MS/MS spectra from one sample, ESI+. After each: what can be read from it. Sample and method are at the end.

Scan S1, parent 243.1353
120.0560=3 | 161.0822=100 = C8H9N4+ | 179.0928=19 | 202.1087=94 = C10H12N5+ | 216.9495=3 | 216.9757=1 | 220.1194=27 | 243.1359=2 = C12H15N6+ (precursor)
Interpretation: Composition C12H15N6+; not identified further. Another ion of the same compound would help confirm this. Eluted at 14.5 min.

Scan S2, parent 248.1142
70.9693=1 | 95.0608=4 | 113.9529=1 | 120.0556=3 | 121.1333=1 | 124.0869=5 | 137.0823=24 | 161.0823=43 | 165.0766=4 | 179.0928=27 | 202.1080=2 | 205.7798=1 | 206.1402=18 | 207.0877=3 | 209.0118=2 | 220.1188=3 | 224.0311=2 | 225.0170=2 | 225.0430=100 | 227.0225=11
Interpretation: Not annotated. Eluted at 14.5 min.

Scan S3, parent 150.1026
57.0343=2 | 67.0298=100 = C3H3N2+ | 68.0270=14 | 68.0331=60 | 68.0502=8 = C4H6N+ | 81.0450=2 | 94.1269=1 | 108.0558=3 | 109.0764=60 = C6H9N2+ | 122.0601=2 | 132.0658=2 | 150.1026=97 = C8H12N3+ (precursor)
Interpretation: Composition C8H12N3+; not identified further. Eluted at 14.9 min.

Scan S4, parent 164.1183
55.0549=3 = C4H7+ | 82.0657=17 = C5H8N+ | 123.0919=49 = C7H11N2+ | 164.1183=100 = C9H14N3+ (precursor)
Interpretation: Composition C9H14N3+; not identified further. Eluted at 15.0 min.

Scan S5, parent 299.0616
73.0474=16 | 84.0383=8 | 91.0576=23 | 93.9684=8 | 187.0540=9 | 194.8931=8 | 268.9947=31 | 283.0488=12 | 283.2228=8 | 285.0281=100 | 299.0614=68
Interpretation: Unassigned. Eluted at 15.2 min.

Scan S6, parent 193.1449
53.9044=6 | 55.0298=21 = C2H3N2+ | 57.0706=100 = C4H9+ | 65.0092=6 | 65.0518=7 | 69.0452=15 = C3H5N2+ | 69.9933=6 | 92.0375=6 | 95.0606=17 = C5H7N2+ | 96.0560=73 = C4H6N3+ | 120.0558=21 = C6H6N3+ | 137.0226=8 | 137.0822=36 = C6H9N4+ | 149.0444=7 | 161.0822=36
Interpretation: Best ion formula, uncertain: C10H17N4+. Eluted at 15.2 min.

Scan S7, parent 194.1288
55.0551=3 = C4H7+ | 57.0705=3 = C4H9+ | 71.0497=11 = C4H7O+ | 82.0656=10 = C5H8N+ | 84.0812=5 = C5H10N+ | 91.0279=3 | 100.0765=4 = C5H10NO+ | 112.0758=20 = C6H10NO+ | 149.0599=5 | 152.9294=10 | 153.1022=7 = C8H13N2O+ | 194.1290=100 = C10H16N3O+ (precursor)
Interpretation: Composition C10H16N3O+; not identified further. Eluted at 15.3 min.

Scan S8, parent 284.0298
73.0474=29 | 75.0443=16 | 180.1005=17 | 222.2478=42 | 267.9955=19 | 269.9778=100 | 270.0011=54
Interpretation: No annotation. Eluted at 15.3 min.

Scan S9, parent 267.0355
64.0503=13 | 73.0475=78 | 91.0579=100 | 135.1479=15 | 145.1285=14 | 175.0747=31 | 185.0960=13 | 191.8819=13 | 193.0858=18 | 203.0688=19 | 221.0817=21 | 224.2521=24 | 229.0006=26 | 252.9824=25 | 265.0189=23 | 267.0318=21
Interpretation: Unassigned. Eluted at 15.3 min.

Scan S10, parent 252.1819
57.0704=10 = C4H9+ | 95.0605=5 = C5H7N2+ | 100.1372=4 | 113.0822=8 = C4H9N4+ | 137.0822=71 = C6H9N4+ | 155.0922=9 = C6H11N4O+ | 161.0820=5 | 179.0927=100 = C8H11N4O+ | 188.1248=4 | 196.1188=9 = C8H14N5O+ | 224.0417=4 | 252.1808=6 = C12H22N5O+ (precursor)
Interpretation: Ion C12H22N5O+, likely [M+H]+ of C12H21N5O; structure open. Eluted at 15.3 min.

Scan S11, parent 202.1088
52.9300=2 | 55.0105=2 | 79.0294=3 | 120.0555=6 = C6H6N3+ | 132.0553=3 | 134.0714=2 | 161.0822=100 = C8H9N4+ | 162.0264=2 | 179.0927=52 | 202.1082=11 = C10H12N5+ (precursor)
Interpretation: Composition C10H12N5+; not identified further. Eluted at 15.5 min.

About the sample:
Acquired on: Q Exactive HF
Preparation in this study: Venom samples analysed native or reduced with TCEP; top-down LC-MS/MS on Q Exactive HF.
Run type: pooled QC
Study: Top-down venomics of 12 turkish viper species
